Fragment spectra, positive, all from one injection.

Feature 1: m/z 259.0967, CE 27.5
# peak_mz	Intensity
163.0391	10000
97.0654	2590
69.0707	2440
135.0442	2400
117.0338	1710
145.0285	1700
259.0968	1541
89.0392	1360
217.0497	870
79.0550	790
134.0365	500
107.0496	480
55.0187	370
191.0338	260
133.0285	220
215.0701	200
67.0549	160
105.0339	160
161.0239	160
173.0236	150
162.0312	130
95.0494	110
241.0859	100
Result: Ion formula C15H15O4+; adduct and structure open.

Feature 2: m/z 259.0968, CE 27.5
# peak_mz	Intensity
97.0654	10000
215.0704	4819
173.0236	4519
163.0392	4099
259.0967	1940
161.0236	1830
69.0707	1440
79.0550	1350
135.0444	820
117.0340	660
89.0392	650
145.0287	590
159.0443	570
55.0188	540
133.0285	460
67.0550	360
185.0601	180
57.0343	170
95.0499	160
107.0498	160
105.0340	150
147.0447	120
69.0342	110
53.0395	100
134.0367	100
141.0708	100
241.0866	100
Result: Ion formula C15H15O4+; adduct and structure open.

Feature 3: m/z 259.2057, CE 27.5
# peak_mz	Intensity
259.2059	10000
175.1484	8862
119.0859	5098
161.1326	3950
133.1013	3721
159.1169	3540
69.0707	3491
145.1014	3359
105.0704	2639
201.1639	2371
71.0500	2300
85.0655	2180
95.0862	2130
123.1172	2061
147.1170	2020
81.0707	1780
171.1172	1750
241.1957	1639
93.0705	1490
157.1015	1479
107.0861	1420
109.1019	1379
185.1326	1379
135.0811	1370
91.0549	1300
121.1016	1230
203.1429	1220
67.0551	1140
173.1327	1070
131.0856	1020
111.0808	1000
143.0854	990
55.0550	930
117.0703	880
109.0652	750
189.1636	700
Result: Ion formula C18H27O+; adduct and structure open. Class: Prenol lipids.

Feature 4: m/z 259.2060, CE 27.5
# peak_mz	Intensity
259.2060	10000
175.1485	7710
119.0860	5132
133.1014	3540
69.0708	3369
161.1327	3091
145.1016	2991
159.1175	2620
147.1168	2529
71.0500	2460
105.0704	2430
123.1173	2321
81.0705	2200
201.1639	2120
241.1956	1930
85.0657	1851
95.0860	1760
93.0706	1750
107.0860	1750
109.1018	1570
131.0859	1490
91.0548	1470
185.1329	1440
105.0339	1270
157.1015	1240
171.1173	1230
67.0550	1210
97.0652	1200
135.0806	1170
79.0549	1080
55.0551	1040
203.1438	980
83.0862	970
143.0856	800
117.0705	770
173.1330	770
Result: Ion formula C18H27O+; adduct and structure open. Class: Prenol lipids.

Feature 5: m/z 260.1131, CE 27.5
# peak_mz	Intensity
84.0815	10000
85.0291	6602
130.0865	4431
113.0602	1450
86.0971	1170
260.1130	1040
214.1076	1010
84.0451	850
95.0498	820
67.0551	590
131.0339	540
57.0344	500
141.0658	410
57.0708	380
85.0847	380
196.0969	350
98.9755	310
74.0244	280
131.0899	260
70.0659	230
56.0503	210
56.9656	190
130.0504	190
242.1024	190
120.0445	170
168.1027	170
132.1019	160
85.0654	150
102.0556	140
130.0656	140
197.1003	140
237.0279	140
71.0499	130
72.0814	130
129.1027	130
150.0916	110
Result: C11H18NO6+; most likely C11H17NO6 as [M+H]+. No structure assigned. Class: Carboxylic acids and derivatives.

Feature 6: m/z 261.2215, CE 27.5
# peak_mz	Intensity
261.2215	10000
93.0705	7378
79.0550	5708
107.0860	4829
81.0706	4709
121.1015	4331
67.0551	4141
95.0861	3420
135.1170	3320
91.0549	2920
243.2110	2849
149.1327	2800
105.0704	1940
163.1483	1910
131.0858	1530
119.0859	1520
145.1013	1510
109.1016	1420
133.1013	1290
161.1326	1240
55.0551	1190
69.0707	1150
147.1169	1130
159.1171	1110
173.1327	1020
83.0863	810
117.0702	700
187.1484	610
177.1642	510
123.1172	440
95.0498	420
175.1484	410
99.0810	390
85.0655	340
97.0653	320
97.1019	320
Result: Ion formula C18H29O+; adduct and structure open.

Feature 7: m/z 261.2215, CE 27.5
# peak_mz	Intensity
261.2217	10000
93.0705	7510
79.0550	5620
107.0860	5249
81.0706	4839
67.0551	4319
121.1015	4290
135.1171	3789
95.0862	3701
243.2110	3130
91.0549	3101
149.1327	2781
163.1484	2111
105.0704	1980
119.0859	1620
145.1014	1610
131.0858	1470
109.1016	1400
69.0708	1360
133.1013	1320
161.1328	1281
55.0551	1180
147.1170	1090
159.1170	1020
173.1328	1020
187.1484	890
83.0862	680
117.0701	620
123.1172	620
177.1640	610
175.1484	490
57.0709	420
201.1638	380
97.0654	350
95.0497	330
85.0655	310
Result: Ion formula C18H29O+; adduct and structure open.

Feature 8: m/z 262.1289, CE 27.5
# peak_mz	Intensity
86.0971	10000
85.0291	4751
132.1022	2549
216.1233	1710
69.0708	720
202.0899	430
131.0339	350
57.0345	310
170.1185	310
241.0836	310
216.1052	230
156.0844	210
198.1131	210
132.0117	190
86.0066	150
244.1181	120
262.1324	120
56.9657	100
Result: C11H20NO6+; most likely C11H19NO6 as [M+H]+. No structure assigned. Class: Carboxylic acids and derivatives.
Possible structures for C11H19NO6 [M+H]+ (probability): CC(C)CC(NC(=O)CCC(O)C(=O)O)C(=O)O (in silico) (15%) | something else (85%)

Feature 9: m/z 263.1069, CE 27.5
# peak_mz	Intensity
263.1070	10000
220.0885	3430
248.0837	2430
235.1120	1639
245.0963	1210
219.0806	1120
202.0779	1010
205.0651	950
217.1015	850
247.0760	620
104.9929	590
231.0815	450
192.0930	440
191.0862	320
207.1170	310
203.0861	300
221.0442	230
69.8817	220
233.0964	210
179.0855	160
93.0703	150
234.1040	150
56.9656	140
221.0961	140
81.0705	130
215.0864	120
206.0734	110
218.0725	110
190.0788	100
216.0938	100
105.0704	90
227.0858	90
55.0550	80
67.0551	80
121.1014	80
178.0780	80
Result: Ion formula C18H15O2+; adduct and structure open.

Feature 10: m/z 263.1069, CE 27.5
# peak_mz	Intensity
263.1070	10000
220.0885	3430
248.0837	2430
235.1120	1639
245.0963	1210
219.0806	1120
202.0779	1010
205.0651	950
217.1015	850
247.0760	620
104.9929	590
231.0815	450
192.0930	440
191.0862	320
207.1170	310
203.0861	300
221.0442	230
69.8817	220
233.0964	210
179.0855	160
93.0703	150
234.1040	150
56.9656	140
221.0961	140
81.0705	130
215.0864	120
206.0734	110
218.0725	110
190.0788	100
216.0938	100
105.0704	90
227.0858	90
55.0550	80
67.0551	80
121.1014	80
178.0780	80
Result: Ion formula C18H15O2+; adduct and structure open.

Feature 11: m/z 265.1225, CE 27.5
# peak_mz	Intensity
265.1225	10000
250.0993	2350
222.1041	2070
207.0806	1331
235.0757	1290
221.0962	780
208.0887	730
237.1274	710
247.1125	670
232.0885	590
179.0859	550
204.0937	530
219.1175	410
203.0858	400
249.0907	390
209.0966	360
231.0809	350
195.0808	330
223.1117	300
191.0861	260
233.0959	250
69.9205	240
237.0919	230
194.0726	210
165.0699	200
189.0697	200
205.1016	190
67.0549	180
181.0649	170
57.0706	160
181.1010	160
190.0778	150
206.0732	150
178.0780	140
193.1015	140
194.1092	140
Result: Ion formula C18H17O2+; adduct and structure open.

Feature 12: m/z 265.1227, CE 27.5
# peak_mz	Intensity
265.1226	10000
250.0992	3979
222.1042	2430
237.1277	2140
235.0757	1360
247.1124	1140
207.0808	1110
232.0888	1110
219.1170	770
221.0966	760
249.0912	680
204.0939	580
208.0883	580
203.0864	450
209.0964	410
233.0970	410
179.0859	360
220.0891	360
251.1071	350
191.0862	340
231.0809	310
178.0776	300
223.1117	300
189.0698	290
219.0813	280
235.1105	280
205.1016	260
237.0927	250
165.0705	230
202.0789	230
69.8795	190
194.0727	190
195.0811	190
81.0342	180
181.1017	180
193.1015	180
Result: Ion formula C18H17O2+; adduct and structure open.

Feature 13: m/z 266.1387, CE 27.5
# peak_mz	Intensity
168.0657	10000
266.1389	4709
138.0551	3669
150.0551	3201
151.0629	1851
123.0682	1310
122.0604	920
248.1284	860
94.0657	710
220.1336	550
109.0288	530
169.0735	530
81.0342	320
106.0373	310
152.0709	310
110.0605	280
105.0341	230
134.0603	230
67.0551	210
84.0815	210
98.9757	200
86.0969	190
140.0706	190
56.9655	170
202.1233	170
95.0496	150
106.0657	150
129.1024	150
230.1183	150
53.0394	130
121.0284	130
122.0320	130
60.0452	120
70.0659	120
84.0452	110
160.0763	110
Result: Ion formula C14H20NO4+; adduct and structure open. Class: Pyridines and derivatives.

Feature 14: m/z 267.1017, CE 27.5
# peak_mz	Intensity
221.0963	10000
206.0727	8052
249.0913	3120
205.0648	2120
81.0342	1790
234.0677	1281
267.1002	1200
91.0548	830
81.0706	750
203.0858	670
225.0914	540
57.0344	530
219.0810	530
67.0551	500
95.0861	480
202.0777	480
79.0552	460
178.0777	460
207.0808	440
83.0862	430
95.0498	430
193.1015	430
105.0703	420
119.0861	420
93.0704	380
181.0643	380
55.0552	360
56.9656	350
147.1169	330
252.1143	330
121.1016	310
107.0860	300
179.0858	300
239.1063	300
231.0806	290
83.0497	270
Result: Ion formula C17H15O3+; adduct and structure open.

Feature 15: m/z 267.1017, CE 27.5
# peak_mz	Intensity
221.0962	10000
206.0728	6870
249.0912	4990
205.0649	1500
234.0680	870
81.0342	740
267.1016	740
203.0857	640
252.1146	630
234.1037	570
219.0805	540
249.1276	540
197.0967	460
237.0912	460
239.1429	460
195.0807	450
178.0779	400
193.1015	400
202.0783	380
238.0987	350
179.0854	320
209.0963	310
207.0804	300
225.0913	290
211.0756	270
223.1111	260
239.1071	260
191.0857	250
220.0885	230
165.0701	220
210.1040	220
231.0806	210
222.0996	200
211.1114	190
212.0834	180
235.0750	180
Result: Ion formula C17H15O3+; adduct and structure open.

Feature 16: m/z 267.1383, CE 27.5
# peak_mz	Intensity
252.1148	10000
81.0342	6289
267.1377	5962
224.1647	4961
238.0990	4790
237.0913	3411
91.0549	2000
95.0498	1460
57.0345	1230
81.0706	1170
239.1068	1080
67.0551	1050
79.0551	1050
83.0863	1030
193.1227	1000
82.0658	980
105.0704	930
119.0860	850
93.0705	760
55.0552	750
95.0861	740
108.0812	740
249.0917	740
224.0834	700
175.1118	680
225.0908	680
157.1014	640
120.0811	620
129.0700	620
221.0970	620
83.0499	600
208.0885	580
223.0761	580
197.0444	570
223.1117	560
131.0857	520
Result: Ion formula C18H19O2+; adduct and structure open.

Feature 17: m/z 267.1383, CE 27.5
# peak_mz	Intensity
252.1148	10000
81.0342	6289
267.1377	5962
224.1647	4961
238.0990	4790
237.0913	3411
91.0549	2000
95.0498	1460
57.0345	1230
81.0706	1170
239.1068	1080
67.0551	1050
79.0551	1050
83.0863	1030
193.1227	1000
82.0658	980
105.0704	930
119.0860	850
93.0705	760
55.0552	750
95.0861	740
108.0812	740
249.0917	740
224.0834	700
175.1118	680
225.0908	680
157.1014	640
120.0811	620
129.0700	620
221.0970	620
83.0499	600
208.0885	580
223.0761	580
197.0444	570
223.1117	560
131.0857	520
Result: Ion formula C18H19O2+; adduct and structure open.

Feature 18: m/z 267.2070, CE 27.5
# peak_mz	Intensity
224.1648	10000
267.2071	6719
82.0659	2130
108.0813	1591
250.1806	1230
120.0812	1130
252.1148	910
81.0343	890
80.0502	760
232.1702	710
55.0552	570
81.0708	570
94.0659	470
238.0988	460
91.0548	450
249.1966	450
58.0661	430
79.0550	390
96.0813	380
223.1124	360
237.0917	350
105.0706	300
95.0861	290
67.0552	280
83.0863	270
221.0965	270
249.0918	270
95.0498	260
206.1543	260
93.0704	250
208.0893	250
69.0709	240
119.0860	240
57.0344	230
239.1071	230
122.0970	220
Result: Ion formula C15H27N2O2+; adduct and structure open.

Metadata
Study organism: Juncus setchuensis
Mass spectrometer: Q Exactive
Data set: Reference metabolome of Juncus setchuensis, several tissues, redundant spectra removed
